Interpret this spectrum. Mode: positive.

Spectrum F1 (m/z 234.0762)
msms = [(202.0499, 1000, "C11H8NO3+ loss of CH4O"), (234.0763, 892, "C12H12NO4+ precursor"), (192.0656, 209, "C10H10NO3+ loss of C2H2O"), (174.0547, 176, "C10H8NO2+ loss of C2H4O2"), (146.0598, 61, "C9H8NO+ loss of C3H4O3"), (220.0601, 34), (107.1363, 15), (94.0367, 15), (80.9400, 14)]
What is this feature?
Ion formula C12H12NO4+; adduct and structure open. Elutes at 4.1 min.

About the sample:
Organism or sample type: Cucumis melo
Mass spectrometer: Q Exactive
Run details: material: leaf 6; treatment: Pseudomonas 3610
Dataset: bacterized plants
Keywords: Bacterized plants
